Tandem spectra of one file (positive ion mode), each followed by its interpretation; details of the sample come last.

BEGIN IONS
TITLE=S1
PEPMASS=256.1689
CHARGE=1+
111.0834 4
112.0173 4
152.0388 5
152.0631 32 C12H8+•
153.0658 6
155.0466 4
165.0710 38
166.0776 21 C13H10+•
167.0860 100 C13H11+ loss of C4H11NO
168.0894 39
190.0599 5
END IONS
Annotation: Ion formula C17H22NO+; adduct and structure open. Likely class: Benzene and substituted derivatives. Confidence 1.00. RT = 3.6 min

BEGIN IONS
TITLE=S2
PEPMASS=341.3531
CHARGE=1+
95.0888 5
105.0341 35
109.1005 5 C8H13+
121.1058 6
149.0990 6
163.0746 12
213.0674 5
229.1228 6
259.0066 5
264.9858 5
273.1916 5
296.2944 100 C19H38NO+ loss of C2H7N
297.2982 9
341.3544 11 C21H45N2O+ (precursor)
END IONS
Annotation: Likely formula C21H44N2O ([M+H]+, ion C21H45N2O+). Likely class: Fatty Acyls. Confidence 0.93. RT = 6.1 min.
Chance of each structure for C21H44N2O [M+H]+: N-[3-(dimethylamino)propyl]hexadecanamide, CCCCCCCCCCCCCCCC(=O)NCCCN(C)C: 45% | N-[2-(dimethylamino)ethyl]heptadecanamide, CCCCCCCCCCCCCCCCC(=O)NCCN(C)C: 5% | other: 50%

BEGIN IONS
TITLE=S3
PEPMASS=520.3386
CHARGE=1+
86.0981 15
95.0852 17 C7H11+
104.1081 25 C5H14NO+
109.1056 13
125.1005 21
133.1033 10
147.1158 19
167.1105 12
179.1596 11
184.0747 100 C12H10NO+
185.0752 12
219.2185 10
251.1099 12
276.1554 10
336.2262 11
443.3478 16
503.3296 17
520.3386 21 C26H51NO7P+ (precursor)
END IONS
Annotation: Fragments are those of a lysophosphatidylcholine. Mass fits LPC 18:2, C26H50NO7P, as [M+H]+. The chain is known only by its carbons and double bonds. RT = 6.1 min

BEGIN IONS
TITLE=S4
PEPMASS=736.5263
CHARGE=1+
107.0841 3
113.0271 3
180.9956 3
184.0721 7 C9H12O4+•
191.1067 4 C12H15O2+
193.1197 3
211.0938 4
213.1665 3
239.1661 3
303.2094 3
375.2849 3
395.2455 3
447.2682 3 C26H40O4P+
521.3142 3
733.4010 4
733.4473 8
734.4511 10
736.5253 100 C42H75NO7P+ (precursor)
END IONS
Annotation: Lipid: PC O-34:6 (C42H74NO7P, [M+H]+). Only the total of carbons and double bonds is known. RT = 7.0 min

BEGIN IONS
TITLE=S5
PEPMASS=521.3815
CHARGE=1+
109.0998 10
127.1118 39 C8H15O+
128.1133 11
137.1328 10 C10H17+
155.1432 15 C10H19O+
270.3177 14
327.2517 40
329.2592 8
349.2362 15 C19H34NaO4+ loss of C10H20O2
355.1957 11
355.2829 66
356.2867 38
357.1501 8
357.2893 11
377.2685 21 C21H38NaO4+ loss of C8H16O2
378.2698 10
393.1935 9
521.3818 100 C29H54NaO6+ (precursor)
END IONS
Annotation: Likely formula C29H54O6 ([M+Na]+, ion C29H54NaO6+). Likely class: Glycerolipids. Confidence 0.94. RT = 9.1 min

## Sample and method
Source: Homo sapiens
Mass spectrometer: maXis
Clinical group: transplant recipients, chronic illness
Side: Right
Time: clinic visit
Extract: methanol 100%
Material: hand skin swab
Method: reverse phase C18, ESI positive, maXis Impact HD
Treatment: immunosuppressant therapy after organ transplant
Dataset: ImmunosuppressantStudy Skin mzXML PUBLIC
